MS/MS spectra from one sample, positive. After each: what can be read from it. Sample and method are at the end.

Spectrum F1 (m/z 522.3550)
522.3573 23 C26H53NO7P+ (precursor)
504.3814 3
504.3414 4
340.2952 2
339.2919 5 C21H39O3+
185.0789 6
184.0742 100 C5H15NO4P+
125.0012 9 C2H6O4P+
104.1073 17 C5H14NO+
86.0982 7 C5H12N+
Annotation: [M+H]+ of LPC 18:1, C26H52NO7P (rule-based lipid annotation). Eluted at 430 s.

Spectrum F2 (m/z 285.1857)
285.1863 67 C19H25O2+ (precursor)
159.0805 47 C11H11O+
158.0730 60
157.0661 57 C11H9O+
155.0608 32
149.0603 22 C9H9O2+
145.0650 100 C10H9O+
144.0581 65
141.0713 33 C11H9+
133.0655 17 C9H9O+
131.0867 27 C10H11+
131.0500 50 C9H7O+
129.0712 44 C10H9+
117.0714 48 C9H9+
116.0618 18
115.0558 40 C9H7+
107.0510 27 C7H7O+
91.0553 16 C7H7+
Annotation: Composition C19H25O2+; not identified further. Eluted at 466 s.

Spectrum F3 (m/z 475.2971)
419.2325 5
365.1868 4 C20H30O4P+
364.1740 14
363.1712 85 C20H28O4P+
308.1124 22
307.1105 100 C16H20O4P+
252.0522 11
251.0474 70 C12H12O4P+
Annotation: Likely formula C28H43O4P ([M+H]+, ion C28H44O4P+). Likely class: Organic phosphoric acids and derivatives. Eluted at 491 s.
Ranked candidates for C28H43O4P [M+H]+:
bis(2,4-ditert-butylphenyl) hydrogen phosphate, CC(C)(C)c1ccc(OP(=O)(O)Oc2ccc(C(C)(C)C)cc2C(C)(C)C)c(C(C)(C)C)c1 (0.30)
bis(2,6-ditert-butylphenyl) hydrogen phosphate, CC(C)(C)c1cccc(C(C)(C)C)c1OP(=O)(O)Oc1c(C(C)(C)C)cccc1C(C)(C)C (0.07)
CC(C)(C)CC(C)(C)c1ccc(OP(=O)(O)Oc2ccc(C(C)(C)CC(C)(C)C)cc2)cc1 (0.04)
bis(3,5-ditert-butylphenyl) hydrogen phosphate, CC(C)(C)c1cc(OP(=O)(O)Oc2cc(C(C)(C)C)cc(C(C)(C)C)c2)cc(C(C)(C)C)c1 (0.03)
none of these (0.56)

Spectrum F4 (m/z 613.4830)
613.4824 100 C39H65O5+ (precursor)
596.4739 8
595.4723 18 C39H63O4+ loss of H2O
521.4368 9 C36H57O2+ loss of C3H8O3
337.2757 13 C21H37O3+
336.2614 13
335.2589 43 C21H35O3+
261.2227 20 C18H29O+
259.2060 11 C18H27O+
161.1339 9 C12H17+
159.1164 8
149.1346 10 C11H17+
147.1182 11 C11H15+
135.1178 13 C10H15+
133.1010 12 C10H13+
121.1026 9 C9H13+
109.1016 11 C8H13+
95.0870 8 C7H11+
Annotation: Likely formula C39H64O5 ([M+H]+, ion C39H65O5+). Eluted at 573 s.

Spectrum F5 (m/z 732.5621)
571.5137 16
570.5101 43 C34H68NO5+
554.5060 7
553.5028 36
552.4996 100 C34H66NO4+
535.4919 7
534.4882 20 C34H64NO3+
516.4781 4
316.2860 6 C18H38NO3+
314.2706 3
299.2778 4
298.2752 21 C18H36NO2+
281.2676 7
280.2648 38 C18H34NO+
272.2591 9 C16H34NO2+
263.2411 8
262.2539 27 C18H32N+
245.2279 5 C18H29+
Annotation: Likely formula C40H77NO10 ([M+H]+, ion C40H78NO10+). Eluted at 575 s.

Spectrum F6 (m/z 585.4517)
585.4516 100 C37H61O5+ (precursor)
567.4373 18
511.4192 9 C34H55O3+ loss of C3H6O2
493.4017 9
335.2583 24 C21H35O3+
309.2437 9 C19H33O3+
307.2286 24 C19H31O3+
261.2217 9 C18H29O+
233.1897 10 C16H25O+
173.1323 9 C13H17+
159.1200 10
149.1321 9 C11H17+
145.1002 11
133.1027 15 C10H13+
121.1023 10 C9H13+
109.1027 10 C8H13+
107.0863 13 C8H11+
95.0871 12 C7H11+
Annotation: Ion formula probably C37H61O5+. Eluted at 583 s.

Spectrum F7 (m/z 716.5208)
577.5188 6
576.5118 35 C33H71NO4P+
575.5043 100 C37H67O4+
555.5206 14
554.5193 28 C34H68NO4+
538.5194 7 C34H68NO3+
537.5076 16
536.5062 63 C34H66NO3+
518.4948 6 C34H64NO2+
316.2870 13 C18H38NO3+
306.2833 5 C20H36NO+
299.2794 5
298.2743 13 C18H36NO2+
280.2659 16 C18H34NO+
263.2363 5
262.2511 9
239.2386 7 C16H31O+
123.1198 6
Annotation: phosphatidylethanolamine; PE 34:2; C39H74NO8P; [M+H]+. Only the total of carbons and double bonds is known. Eluted at 586 s.

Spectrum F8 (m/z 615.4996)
615.4983 100 C39H67O5+ (precursor)
598.4890 9
597.4869 24 C39H65O4+ loss of H2O
541.4625 9 C36H61O3+ loss of C3H6O2
523.4510 8 C36H59O2+ loss of C3H8O3
339.2885 8
338.2774 9
337.2744 38 C21H37O3+
335.2599 33 C21H35O3+
261.2229 17 C18H29O+
259.2077 8 C18H27O+
173.1343 7 C13H17+
149.1331 9 C11H17+
147.1170 9 C11H15+
135.1183 11 C10H15+
121.1018 9 C9H13+
109.1021 10 C8H13+
95.0874 10
Annotation: Ion formula probably C39H67O5+. Eluted at 593 s.

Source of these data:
Source given for the study: food metagenome
Acquired on: maXis
Study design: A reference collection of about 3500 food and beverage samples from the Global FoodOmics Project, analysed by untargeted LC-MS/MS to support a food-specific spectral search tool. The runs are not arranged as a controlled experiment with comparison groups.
Extract: ethanol
Material: food and beverage
Method: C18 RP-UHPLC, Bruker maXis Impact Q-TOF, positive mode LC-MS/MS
Project: Global Foodomics dataset 3500
